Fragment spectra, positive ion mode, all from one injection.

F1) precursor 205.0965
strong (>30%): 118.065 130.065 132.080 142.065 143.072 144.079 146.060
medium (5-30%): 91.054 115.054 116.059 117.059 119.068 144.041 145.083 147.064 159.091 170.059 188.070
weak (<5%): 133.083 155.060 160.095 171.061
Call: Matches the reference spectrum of Tryptophan. Formula C11H12N2O2, ion [M+H]+, structure NC(Cc1c[nH]c2ccccc12)C(=O)O. Belongs to Organoheterocyclic compounds / Indoles and derivatives. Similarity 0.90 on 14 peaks. tR 58 s.
Peaks:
91.054 C7H7+
115.054 C9H7+ (loss of C2H6N2O2)
118.065 C8H8N+ from *c1c[nH]c2ccccc12
130.065 C9H8N+ indolylmethyl (quinolinium)
132.080 C9H10N+ from *Cc1c[nH]c2ccccc12
142.065 C10H8N+ (loss of CH5NO2)
143.072 C10H9N+•
144.079 C10H10N+ (loss of CH3NO2)
146.060 C9H8NO+ (loss of C2H5NO)
159.091 C10H11N2+ tryptophan immonium
170.059 C11H8NO+ (loss of H2O + NH3)
188.070 C11H10NO2+ (loss of NH3)

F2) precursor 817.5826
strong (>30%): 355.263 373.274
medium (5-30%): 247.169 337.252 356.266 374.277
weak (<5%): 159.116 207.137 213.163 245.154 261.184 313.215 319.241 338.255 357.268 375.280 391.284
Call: The ion is C48H81O10+. Likely class: Steroids and steroid derivatives. tR 332 s.
Peaks:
247.169 C16H23O2+
337.252 C24H33O+
355.263 C24H35O2+
373.274 C24H37O3+
391.284 C24H39O4+
Possible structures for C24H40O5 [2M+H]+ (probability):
cholic acid, CC(CCC(=O)O)C1CCC2C3C(O)CC4CC(O)CCC4(C)C3CC(O)C12C 30%
other 70%

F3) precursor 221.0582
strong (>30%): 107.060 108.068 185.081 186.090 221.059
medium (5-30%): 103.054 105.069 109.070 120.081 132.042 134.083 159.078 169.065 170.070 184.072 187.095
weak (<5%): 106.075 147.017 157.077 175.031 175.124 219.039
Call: C10H10ClN4+; most likely C10H9ClN4 as [M+H]+. No structure assigned. tR 48 s.
Peaks:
103.054 C8H7+
105.069 C8H9+
107.060 C6H7N2+
108.068 C6H8N2+•
120.081 C8H10N+
170.070 C10H8N3+ (loss of H2ClN)
185.081 C10H9N4+ (loss of HCl)
186.090 C10H10N4+•
221.059 C10H10ClN4+ (precursor)
Possible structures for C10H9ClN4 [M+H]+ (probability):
4-N-(6-chloropyridazin-3-yl)benzene-1,4-diamine, Nc1ccc(Nc2ccc(Cl)nn2)cc1 28%
4-N-(5-chloropyrimidin-2-yl)benzene-1,4-diamine, Nc1ccc(Nc2ncc(Cl)cn2)cc1 4%
Nc1ccc(Nc2nccc(Cl)n2)cc1 (in silico) 3%
other 65%

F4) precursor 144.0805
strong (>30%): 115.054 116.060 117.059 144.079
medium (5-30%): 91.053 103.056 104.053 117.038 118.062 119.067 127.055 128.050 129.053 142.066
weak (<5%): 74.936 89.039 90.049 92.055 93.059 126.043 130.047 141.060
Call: The ion is C10H10N+. Another ion of the same compound would help confirm this. tR 85 s.
Peaks:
89.039 C7H5+ (loss of C3H5N)
91.053 C7H7+ (loss of C3H3N)
115.054 C9H7+ (loss of CH3N)
128.050 C9H6N+ (loss of CH4)
144.079 C10H10N+ (precursor)

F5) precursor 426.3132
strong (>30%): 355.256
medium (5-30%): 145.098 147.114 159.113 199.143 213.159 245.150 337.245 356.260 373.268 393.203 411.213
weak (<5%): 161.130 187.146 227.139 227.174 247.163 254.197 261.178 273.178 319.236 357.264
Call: Unknown. tR 431 s.

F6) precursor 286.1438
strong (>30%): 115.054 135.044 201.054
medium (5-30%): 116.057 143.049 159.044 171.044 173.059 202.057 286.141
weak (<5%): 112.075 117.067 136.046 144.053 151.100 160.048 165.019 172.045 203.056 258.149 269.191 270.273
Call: C17H19NO3, [M+H]+: Piperine or an isomer (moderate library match). O1COc2cc(C=CC=CC(=O)N3CCCCC3)ccc21. Belongs to Alkaloids and derivatives. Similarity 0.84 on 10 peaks. tR 455 s.
Peaks:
112.075 C6H10NO+
115.054 C9H7+
135.044 C8H7O2+
143.049 C10H7O+
159.044 C10H7O2+
171.044 C11H7O2+
173.059 C11H9O2+
201.054 C12H9O3+ (loss of C5H11N)
258.149 C16H20NO2+ (loss of CO)
286.141 C17H20NO3+ (precursor)

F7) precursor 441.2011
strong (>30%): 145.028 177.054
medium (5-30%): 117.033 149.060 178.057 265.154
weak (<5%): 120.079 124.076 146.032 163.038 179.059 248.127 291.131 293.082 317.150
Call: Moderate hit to Diferuloyl putrescine, C(CCCNC(=O)C=Cc1ccc(O)c(OC)c1)NC(=O)C=Cc1ccc(O)c(OC)c1; C24H28N2O6 as [M+H]+. The formula is firmer than the structure. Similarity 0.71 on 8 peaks. tR 316 s.
Peaks:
117.033 C8H5O+
145.028 C9H5O2+
149.060 C9H9O2+
177.054 C10H9O3+
248.127 C14H18NO3+
265.154 C14H21N2O3+

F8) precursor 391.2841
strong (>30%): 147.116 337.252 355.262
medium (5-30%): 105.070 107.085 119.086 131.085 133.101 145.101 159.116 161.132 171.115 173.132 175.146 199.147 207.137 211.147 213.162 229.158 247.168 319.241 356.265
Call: C24H40O5, seen as [M+H-H2O]+. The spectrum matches cholic acid, CC(CCC(=O)O)C1CCC2C3C(O)CC4CC(O)CCC4(C)C3CC(O)C12C (MSI level 2). Alternative with the same formula: Muricholic acid (CC(CCC(=O)O)C1CCC2C3C(O)C(O)C4CC(O)CCC4(C)C3CCC12C). tR 334 s.
Peaks:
105.070 C8H9+
107.085 C8H11+
119.086 C9H11+
131.085 C10H11+
133.101 C10H13+
145.101 C11H13+
147.116 C11H15+
159.116 C12H15+
161.132 C12H17+
171.115 C13H15+
173.132 C13H17+
175.146 C13H19+
199.147 C15H19+
207.137 C13H19O2+
211.147 C16H19+
213.162 C16H21+
229.158 C16H21O+
247.168 C16H23O2+
319.241 C24H31+ (loss of H8O4)
337.252 C24H33O+ (loss of 3 H2O)
355.262 C24H35O2+ (loss of 2 H2O)

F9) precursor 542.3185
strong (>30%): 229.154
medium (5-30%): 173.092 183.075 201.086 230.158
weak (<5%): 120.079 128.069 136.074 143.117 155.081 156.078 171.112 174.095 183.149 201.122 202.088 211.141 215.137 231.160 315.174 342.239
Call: The ion is C25H44N5O8+. Likely class: Polypeptides. tR 249 s.
Peaks:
155.081 C7H11N2O2+
173.092 C7H13N2O3+
183.075 C8H11N2O3+
201.086 C8H13N2O4+
229.154 C11H21N2O3+

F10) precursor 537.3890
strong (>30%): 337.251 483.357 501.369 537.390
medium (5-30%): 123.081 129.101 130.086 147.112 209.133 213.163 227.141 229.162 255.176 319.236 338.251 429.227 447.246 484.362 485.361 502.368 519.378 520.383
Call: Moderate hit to Lys-CA, CC(CCC(=O)NC(CCCCN)C(=O)O)C1CCC2C3C(O)CC4CC(O)CCC4(C)C3CC(O)C12C; C30H52N2O6 as [M+H]+. The formula is firmer than the structure. tR 340 s.
Peaks:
129.101 C6H13N2O+
130.086 C6H12NO2+
147.112 C6H15N2O2+
209.133 C16H17+
213.163 C16H21+
227.141 C16H19O+
319.236 C19H31N2O2+
338.251 C16H36NO6+
483.357 C30H47N2O3+ (loss of 3 H2O)
501.369 C30H49N2O4+ (loss of 2 H2O)
519.378 C30H51N2O5+ (loss of H2O)
537.390 C30H53N2O6+ (precursor)

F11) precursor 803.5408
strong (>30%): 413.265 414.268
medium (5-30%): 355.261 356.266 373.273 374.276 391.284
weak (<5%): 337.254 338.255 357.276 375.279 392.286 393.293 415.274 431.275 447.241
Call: The ion is C48H76NaO8+. Likely class: Steroids and steroid derivatives. tR 466 s.
Peaks:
373.273 C24H37O3+
391.284 C24H39O4+

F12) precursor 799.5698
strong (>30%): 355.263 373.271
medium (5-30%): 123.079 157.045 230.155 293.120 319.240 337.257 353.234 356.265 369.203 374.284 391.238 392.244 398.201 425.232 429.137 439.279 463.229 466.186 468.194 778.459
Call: No annotation. tR 373 s.

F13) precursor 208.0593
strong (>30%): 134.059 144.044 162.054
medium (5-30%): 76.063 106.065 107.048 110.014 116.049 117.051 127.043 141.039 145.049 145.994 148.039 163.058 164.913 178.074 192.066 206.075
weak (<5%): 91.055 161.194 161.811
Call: C10H10NO4+; most likely C10H9NO4 as [M+H]+. No structure assigned. Likely class: Indoles and derivatives. tR 131 s.
Peaks:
106.065 C7H8N+
107.048 C7H7O+
116.049 C8H6N+ (loss of C2H4O4)
134.059 C8H8NO+ (loss of C2H2O3)
144.044 C9H6NO+ (loss of CH2O2 + H2O)
148.039 C8H6NO2+ (loss of C2H4O2)
162.054 C9H8NO2+ (loss of CH2O2)
Possible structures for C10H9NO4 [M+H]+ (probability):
2-(7-hydroxy-2-oxo-1,3-dihydroindol-3-yl)acetic acid, O=C(O)CC1C(=O)Nc2c(O)cccc21 14%
2-(6-hydroxy-2-oxo-1,3-dihydroindol-3-yl)acetic acid, O=C(O)CC1C(=O)Nc2cc(O)ccc21 5%
2-(5-hydroxy-2-oxo-1,3-dihydroindol-3-yl)acetic acid, O=C(O)CC1C(=O)Nc2ccc(O)cc21 (in silico) 3%
other 78%

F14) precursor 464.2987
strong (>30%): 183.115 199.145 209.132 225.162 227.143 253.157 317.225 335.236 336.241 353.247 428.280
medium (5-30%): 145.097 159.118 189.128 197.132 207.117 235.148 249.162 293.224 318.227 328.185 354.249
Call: C26H42NO6+; most likely C26H41NO6 as [M+H]+. No structure assigned. Likely class: Steroids and steroid derivatives. tR 355 s.
Peaks:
183.115 C14H15+
189.128 C13H17O+
197.132 C15H17+
207.117 C16H15+
209.132 C16H17+
225.162 C17H21+
227.143 C16H19O+
235.148 C18H19+
249.162 C19H21+
253.157 C18H21O+
317.225 C24H29+
328.185 C17H28O6+•
335.236 C24H31O+
353.247 C24H33O2+
428.280 C26H38NO4+ (loss of 2 H2O)
Possible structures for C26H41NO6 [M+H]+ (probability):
7-oxo-glycodeoxycholate, CC(CCC(=O)NCC(=O)O)C1CCC2C3C(=O)CC4CC(O)CCC4(C)C3CC(O)C12C 50%
other 50%

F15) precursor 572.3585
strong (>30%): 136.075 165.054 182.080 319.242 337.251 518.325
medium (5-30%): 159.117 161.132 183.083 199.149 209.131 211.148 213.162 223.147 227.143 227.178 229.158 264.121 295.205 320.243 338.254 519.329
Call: Tyr-CA, C33H49NO7, [M+H]+, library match (level 2). SMILES CC(CCC(=O)NC(Cc1ccc(O)cc1)C(=O)O)C1CCC2C3C(O)CC4CC(O)CCC4(C)C3CC(O)C12C. tR 409 s.
Peaks:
136.075 C8H10NO+ tyrosine immonium
159.117 C12H15+
161.132 C12H17+
165.054 C9H9O3+ from *C(Cc1ccc(O)cc1)C(=O)O
182.080 C9H12NO3+ from *NC(Cc1ccc(O)cc1)C(=O)O
209.131 C16H17+
211.148 C16H19+
213.162 C16H21+
223.147 C17H19+
227.143 C16H19O+
227.178 C17H23+
229.158 C16H21O+
264.121 C14H18NO4+ from *C(C)CCC(=O)NC(Cc1ccc(O)cc1)C(=O)O
295.205 C21H27O+
319.242 C24H31+
337.251 C24H33O+
518.325 C33H44NO4+ (loss of 3 H2O)

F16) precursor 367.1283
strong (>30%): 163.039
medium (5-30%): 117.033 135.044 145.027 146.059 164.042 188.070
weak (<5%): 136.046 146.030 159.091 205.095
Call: N-Caffeoyltryptophan, C20H18N2O5, [M+H]+, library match (level 2). SMILES O=C(C=Cc1ccc(O)c(O)c1)NC(Cc1c[nH]c2ccccc12)C(=O)O. (Organic acids and derivatives / Carboxylic acids and derivatives). tR 310 s.
Peaks:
117.033 C8H5O+
135.044 C8H7O2+ from *C=Cc1ccc(O)c(O)c1
145.027 C9H5O2+
146.059 C9H8NO+
159.091 C10H11N2+ tryptophan immonium
163.039 C9H7O3+ caffeoyl acylium
188.070 C11H10NO2+ from *C(Cc1c[nH]c2ccccc12)C(=O)O
205.095 C11H13N2O2+ from *NC(Cc1c[nH]c2ccccc12)C(=O)O

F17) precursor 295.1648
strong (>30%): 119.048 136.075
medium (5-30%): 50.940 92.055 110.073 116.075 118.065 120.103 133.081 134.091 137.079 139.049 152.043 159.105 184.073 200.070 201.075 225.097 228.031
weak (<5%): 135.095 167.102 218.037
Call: C15H23N2O4+; most likely C15H22N2O4 as [M+H]+. No structure assigned. tR 138 s.
Peaks:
118.065 C8H8N+
119.048 C8H7O+
136.075 C8H10NO+
139.049 C6H7N2O2+
167.102 C5H15N2O4+
184.073 C9H12O4+•
200.070 C12H10NO2+ (loss of C3H13NO2)

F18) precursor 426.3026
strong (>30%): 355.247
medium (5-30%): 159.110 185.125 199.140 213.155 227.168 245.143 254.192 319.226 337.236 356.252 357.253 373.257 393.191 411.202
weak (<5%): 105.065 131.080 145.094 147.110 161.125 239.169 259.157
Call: No annotation. tR 432 s.

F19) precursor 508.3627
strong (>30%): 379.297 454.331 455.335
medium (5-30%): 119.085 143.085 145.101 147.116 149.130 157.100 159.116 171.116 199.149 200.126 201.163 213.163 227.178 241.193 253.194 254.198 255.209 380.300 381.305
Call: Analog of Anhydroscymnol (CC(CCC1OCC1CO)C1CCC2C3C(O)CC4CC(O)CCC4(C)C3CC(O)C12C); mass difference +57.0215, +C2H3NO. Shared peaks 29, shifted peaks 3. Likely C29H49NO6, observed as [M+H]+. The link is tentative. tR 452 s.
Peaks:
119.085 C9H11+
143.085 C11H11+
145.101 C11H13+
147.116 C11H15+
157.100 C12H13+
159.116 C12H15+
171.116 C13H15+
201.163 C15H21+
213.163 C16H21+
227.178 C17H23+
253.194 C19H25+
255.209 C19H27+
379.297 C27H39O+
454.331 C29H44NO3+ (loss of 3 H2O)

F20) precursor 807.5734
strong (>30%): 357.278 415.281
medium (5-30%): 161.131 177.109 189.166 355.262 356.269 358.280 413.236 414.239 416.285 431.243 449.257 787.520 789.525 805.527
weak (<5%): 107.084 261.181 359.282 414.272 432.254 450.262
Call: The ion is C48H80NaO8+. tR 451 s.
Peaks:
107.084 C8H11+
161.131 C12H17+
261.181 C15H26NaO2+
355.262 C24H35O2+
357.278 C24H37O2+
431.243 C25H35O6+

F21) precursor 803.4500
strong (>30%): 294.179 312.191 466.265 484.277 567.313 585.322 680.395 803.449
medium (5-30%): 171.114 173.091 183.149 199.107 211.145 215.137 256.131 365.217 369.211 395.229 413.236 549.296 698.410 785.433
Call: C35H63N8O13+; most likely C35H62N8O13 as [M+H]+. No structure assigned. Likely class: Polypeptides. tR 229 s.
Peaks:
173.091 C7H13N2O3+
183.149 C10H19N2O+
199.107 C9H15N2O3+
294.179 C15H24N3O3+
484.277 C22H38N5O7+
785.433 C35H61N8O12+ (loss of H2O)
803.449 C35H63N8O13+ (precursor)

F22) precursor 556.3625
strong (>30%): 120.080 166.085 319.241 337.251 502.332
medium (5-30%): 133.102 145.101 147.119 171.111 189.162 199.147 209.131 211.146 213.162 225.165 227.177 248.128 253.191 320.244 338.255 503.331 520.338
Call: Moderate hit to Phe-CA, CC(CCC(=O)NC(Cc1ccccc1)C(=O)O)C1CCC2C3C(O)CC4CC(O)CCC4(C)C3CC(O)C12C; C33H49NO6 as [M+H]+. The formula is firmer than the structure. Ambiguous: Phe-gMCA (CC(CCC(=O)NC(Cc1ccccc1)C(=O)O)C1CCC2C3C(O)C(O)C4CC(O)CCC4(C)C3CCC12C) fits too. tR 406 s.
Peaks:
120.080 C8H10N+
133.102 C10H13+
145.101 C11H13+
166.085 C9H12NO2+
199.147 C15H19+
209.131 C16H17+
211.146 C16H19+
213.162 C16H21+
227.177 C17H23+
248.128 C14H18NO3+
319.241 C24H31+
337.251 C24H33O+
502.332 C33H44NO3+ (loss of 3 H2O)
520.338 C33H46NO4+ (loss of 2 H2O)

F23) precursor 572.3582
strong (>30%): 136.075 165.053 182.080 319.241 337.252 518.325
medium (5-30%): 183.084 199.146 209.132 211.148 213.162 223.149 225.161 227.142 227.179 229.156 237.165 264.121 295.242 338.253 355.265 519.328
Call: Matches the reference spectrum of Tyr-CA. Formula C33H49NO7, ion [M+H]+, structure CC(CCC(=O)NC(Cc1ccc(O)cc1)C(=O)O)C1CCC2C3C(O)CC4CC(O)CCC4(C)C3CC(O)C12C. Isomers are not excluded. tR 357 s.
Peaks:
136.075 C8H10NO+ tyrosine immonium
165.053 C9H9O3+ from *C(Cc1ccc(O)cc1)C(=O)O
182.080 C9H12NO3+ from *NC(Cc1ccc(O)cc1)C(=O)O
199.146 C15H19+
209.132 C16H17+
211.148 C16H19+
213.162 C16H21+
223.149 C17H19+
227.142 C16H19O+
227.179 C17H23+
229.156 C16H21O+
264.121 C14H18NO4+ from *C(C)CCC(=O)NC(Cc1ccc(O)cc1)C(=O)O
295.242 C22H31+
319.241 C24H31+
337.252 C24H33O+
518.325 C33H44NO4+ (loss of 3 H2O)

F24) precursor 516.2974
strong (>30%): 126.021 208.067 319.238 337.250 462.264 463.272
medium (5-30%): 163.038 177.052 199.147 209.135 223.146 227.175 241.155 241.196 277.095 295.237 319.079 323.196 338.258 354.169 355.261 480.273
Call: Taurocholic acid, CC(CCC(=O)NCCS(=O)(=O)O)C1CCC2C3C(O)CC4CC(O)CCC4(C)C3CC(O)C12C or a close isomer (C26H45NO7S, [M+H]+). Likely class: Steroids and steroid derivatives. tR 304 s.
Peaks:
126.021 C2H8NO3S+
163.038 C9H7O3+
199.147 C15H19+
209.135 C13H21S+
241.196 C18H25+
337.250 C24H33O+
338.258 C24H34O+•
355.261 C24H35O2+
462.264 C26H40NO4S+ (loss of 3 H2O)
463.272 C23H43O7S+ (loss of C3H3N)
480.273 C26H42NO5S+ (loss of 2 H2O)
Possible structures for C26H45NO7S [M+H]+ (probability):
Taurocholic acid, CC(CCC(=O)NCCS(=O)(=O)O)C1CCC2C3C(O)CC4CC(O)CCC4(C)C3CC(O)C12C 48%
CC(CCC(=O)NCCS(=O)(=O)O)C1CCC2C3(O)CCC4CC(O)CCC4(C)C3CC(O)C12C 12%
CC(CCC(=O)NCCS(=O)(=O)O)C1CCC2C3CC(O)C4CC(O)CCC4(C)C3CC(O)C12C 3%
other 37%

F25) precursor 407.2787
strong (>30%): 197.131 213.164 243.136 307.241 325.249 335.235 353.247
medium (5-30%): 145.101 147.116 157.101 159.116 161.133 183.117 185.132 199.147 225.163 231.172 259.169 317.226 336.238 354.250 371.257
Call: [M+H]+, C24H38O5, CC(CCC(=O)O)C1CCC2C3C(O)CC4CC(O)CCC4(C)C3CC(=O)C12C, 3-alpha-7-beta-12-keto [level 2]. Class: Lipids and lipid-like molecules / Steroids and steroid derivatives. tR 346 s.
Peaks:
145.101 C11H13+
147.116 C11H15+
157.101 C12H13+
159.116 C12H15+
183.117 C14H15+
185.132 C14H17+
197.131 C15H17+
199.147 C15H19+
213.164 C16H21+
231.172 C16H23O+
307.241 C23H31+
317.226 C24H29+ (loss of H10O5)
325.249 C23H33O+ (loss of CH6O4)
335.235 C24H31O+ (loss of H8O4)
353.247 C24H33O2+ (loss of 3 H2O)
371.257 C24H35O3+ (loss of 2 H2O)

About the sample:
Source: Homo sapiens
Mass spectrometer: maXis
Preparation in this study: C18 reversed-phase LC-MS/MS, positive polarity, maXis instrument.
Method: C18 LC-MS/MS, positive mode, maXis
Clinical group: inflammatory bowel disease
Material: stool
Project: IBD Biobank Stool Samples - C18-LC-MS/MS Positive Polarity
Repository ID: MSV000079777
